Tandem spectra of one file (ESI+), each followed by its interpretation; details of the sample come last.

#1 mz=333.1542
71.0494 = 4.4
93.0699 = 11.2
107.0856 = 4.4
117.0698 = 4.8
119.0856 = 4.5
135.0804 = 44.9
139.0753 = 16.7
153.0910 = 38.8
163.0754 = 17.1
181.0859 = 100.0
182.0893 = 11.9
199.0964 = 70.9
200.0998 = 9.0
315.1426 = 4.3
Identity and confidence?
C15H25O8+; most likely C15H24O8 as [M+H]+. No structure assigned. Elutes at 2.6 min.
Annotated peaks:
  315.1426 C15H23O7+ (H2O lost)
  199.0964 C10H15O4+
  181.0859 C10H13O3+
  163.0754 C10H11O2+
  153.0910 C9H13O2+
  139.0753 C8H11O2+
  135.0804 C9H11O+
  119.0856 C9H11+
  117.0698 C9H9+
  107.0856 C8H11+
  93.0699 C7H9+
  71.0494 C4H7O+

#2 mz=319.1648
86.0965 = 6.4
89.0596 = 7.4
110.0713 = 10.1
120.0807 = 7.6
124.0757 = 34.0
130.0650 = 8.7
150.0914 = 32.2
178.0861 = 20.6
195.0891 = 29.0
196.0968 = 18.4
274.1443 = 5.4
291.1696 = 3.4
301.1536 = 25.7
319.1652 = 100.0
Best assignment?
Ion formula C17H23N2O4+; adduct and structure open. Elutes at 2.6 min.
Annotated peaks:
  319.1652 precursor
  301.1536 C17H21N2O3+ (H2O lost)
  291.1696 C16H23N2O3+ (CO lost)
  274.1443 C16H20NO3+ (CH3NO lost)
  196.0968 C10H14NO3+
  195.0891 C10H13NO3+•
  178.0861 C10H12NO2+
  150.0914 C9H12NO+
  130.0650 C9H8N+
  124.0757 C7H10NO+
  120.0807 C8H10N+
  86.0965 C5H12N+

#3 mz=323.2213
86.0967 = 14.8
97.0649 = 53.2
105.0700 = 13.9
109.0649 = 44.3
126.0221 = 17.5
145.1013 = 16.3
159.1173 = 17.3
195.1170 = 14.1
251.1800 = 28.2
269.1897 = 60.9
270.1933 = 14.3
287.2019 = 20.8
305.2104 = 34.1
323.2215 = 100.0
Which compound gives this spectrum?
Level 4: C19H31O4+. Elutes at 2.6 min.
Annotated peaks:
  323.2215 precursor
  305.2104 C19H29O3+ (H2O lost)
  287.2019 C19H27O2+ (2 H2O lost)
  269.1897 C19H25O+ (3 H2O lost)
  251.1800 C19H23+ (H8O4 lost)
  159.1173 C12H15+
  145.1013 C11H13+
  109.0649 C7H9O+
  105.0700 C8H9+
  97.0649 C6H9O+

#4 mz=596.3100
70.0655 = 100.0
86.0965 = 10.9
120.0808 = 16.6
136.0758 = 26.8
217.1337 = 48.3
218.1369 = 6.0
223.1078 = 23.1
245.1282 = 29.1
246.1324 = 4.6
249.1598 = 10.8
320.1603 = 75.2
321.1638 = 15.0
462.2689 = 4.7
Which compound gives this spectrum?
C31H42N5O7+; most likely C31H41N5O7 as [M+H]+. No structure assigned. Likely class: Polypeptides. Elutes at 2.8 min.
Ranked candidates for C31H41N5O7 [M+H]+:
  16% CCC(C)C(NC(=O)C(N)Cc1ccc(O)cc1)C(=O)N1CCCC1C(=O)NC(Cc1ccccc1)C(=O)NCC(=O)O (in silico)
  3% CC(C)CC(NC(=O)C(N)Cc1ccc(O)cc1)C(=O)N1CCCC1C(=O)NC(Cc1ccccc1)C(=O)NCC(=O)O (in silico)
  81% none of these
Annotated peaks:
  462.2689 C23H36N5O5+
  320.1603 C16H22N3O4+
  249.1598 C14H21N2O2+
  245.1282 C14H17N2O2+
  223.1078 C11H15N2O3+
  217.1337 C13H17N2O+
  136.0758 C8H10NO+
  120.0808 C8H10N+
  86.0965 C5H12N+
  70.0655 C4H8N+

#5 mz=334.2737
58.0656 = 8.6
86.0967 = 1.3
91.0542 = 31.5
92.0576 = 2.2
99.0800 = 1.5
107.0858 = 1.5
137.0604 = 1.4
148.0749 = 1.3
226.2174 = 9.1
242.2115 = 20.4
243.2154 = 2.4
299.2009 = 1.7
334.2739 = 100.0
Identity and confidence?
C21H36NO2+; most likely C21H36NO2 as [M]+. No structure assigned. Elutes at 2.9 min.
Ranked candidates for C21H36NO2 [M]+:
  22% C[N+](C)(CCCCCCCCCCCC(=O)O)Cc1ccccc1 (in silico)
  78% none of these
Annotated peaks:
  334.2739 precursor
  242.2115 C14H28NO2+ (C7H8 lost)
  226.2174 C14H28NO+
  148.0749 C9H10NO+
  137.0604 C8H9O2+
  107.0858 C8H11+
  99.0800 C6H11O+
  91.0542 C7H7+
  86.0967 C5H12N+
  58.0656 C3H8N+

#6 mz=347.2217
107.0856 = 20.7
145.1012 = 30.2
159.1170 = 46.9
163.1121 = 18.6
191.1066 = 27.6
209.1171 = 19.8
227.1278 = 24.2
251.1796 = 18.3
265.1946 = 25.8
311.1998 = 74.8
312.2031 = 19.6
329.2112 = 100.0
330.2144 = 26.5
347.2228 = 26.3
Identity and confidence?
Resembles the [M+H]+ spectrum of Digitoxigenin (CC12CCC(O)CC1CCC1C2CCC2(C)C(C3=CC(=O)OC3)CCC12O, m/z 375.2530); the precursor differs by -C2H4. Likely C21H30O4, observed as [M+H]+. Treat the relationship as a lead only. Elutes at 2.9 min.
Annotated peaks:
  347.2228 precursor
  329.2112 C21H29O3+ (H2O lost)
  311.1998 C21H27O2+ (2 H2O lost)
  265.1946 C20H25+ (CH6O4 lost)
  251.1796 C19H23+ (C2H8O4 lost)
  159.1170 C12H15+
  145.1012 C11H13+
  107.0856 C8H11+

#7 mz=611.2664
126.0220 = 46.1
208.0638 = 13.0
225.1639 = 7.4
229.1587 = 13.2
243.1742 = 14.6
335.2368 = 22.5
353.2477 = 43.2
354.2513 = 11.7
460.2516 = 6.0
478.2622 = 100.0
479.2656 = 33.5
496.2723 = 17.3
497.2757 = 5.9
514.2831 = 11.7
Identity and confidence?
C26H47N2O10S2+; most likely C26H43NO10S2 as [M+NH4]+. No structure assigned. Likely class: Steroids and steroid derivatives. Elutes at 2.9 min.
Ranked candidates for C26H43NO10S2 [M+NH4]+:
  10% Taurocholenate sulfate, CC(C=CC(=O)NCCS(=O)(=O)O)C1CCC2C3C(O)CC4CC(OS(=O)(=O)O)CCC4(C)C3CC(O)C12C
  7% CC(CCC(=O)NCCS(=O)(=O)O)C1CCC2C3C(OS(=O)(=O)O)CC4CC(=O)CCC4(C)C3CC(O)C12C (in silico)
  4% CC(CCC(=O)NCCS(=O)(=O)O)C1CCC2C3C(O)CC4CC(=O)CCC4(C)C3CC(OS(=O)(=O)O)C12C (in silico)
  79% none of these
Annotated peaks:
  514.2831 C26H44NO7S+ (H3NO3S lost)
  478.2622 C22H40NO10+
  460.2516 C22H38NO9+
  243.1742 C17H23O+
  229.1587 C16H21O+
  225.1639 C17H21+
  208.0638 C7H14NO4S+
  126.0220 C2H8NO3S+

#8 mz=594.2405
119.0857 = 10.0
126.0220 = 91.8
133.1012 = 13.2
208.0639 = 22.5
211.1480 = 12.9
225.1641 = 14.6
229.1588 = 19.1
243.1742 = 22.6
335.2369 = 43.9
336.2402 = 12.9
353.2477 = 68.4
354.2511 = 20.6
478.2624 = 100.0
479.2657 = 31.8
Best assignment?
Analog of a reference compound (CC(CCC(=O)NCCS(=O)(=O)O)C1CCC2C3CCC4CC(OS(=O)(=O)O)CCC4(C)C3CC(O)C12C); mass difference +13.9793, +O -H2. So [M+H]+ of C26H43NO10S2. Treat the relationship as a lead only. Elutes at 2.9 min.
Annotated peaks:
  353.2477 C24H33O2+
  335.2369 C24H31O+
  243.1742 C17H23O+
  229.1588 C16H21O+
  225.1641 C17H21+
  211.1480 C16H19+
  208.0639 C7H14NO4S+
  133.1012 C10H13+
  126.0220 C2H8NO3S+

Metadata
Source: Mus musculus
Mass spectrometer: Q Exactive
Preparation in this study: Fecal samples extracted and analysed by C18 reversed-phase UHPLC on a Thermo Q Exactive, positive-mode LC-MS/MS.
Latitude and longitude as deposited: 42.06 N, 87.67 W
Time: day 4 of sleep disruption
Material: feces
Medium: high-fat diet
Strain: C57BL/6N
Method: C18 RP UHPLC, Q Exactive, positive mode
Treatment: sleep disruption
Project: ONR MouseStudy
MassIVE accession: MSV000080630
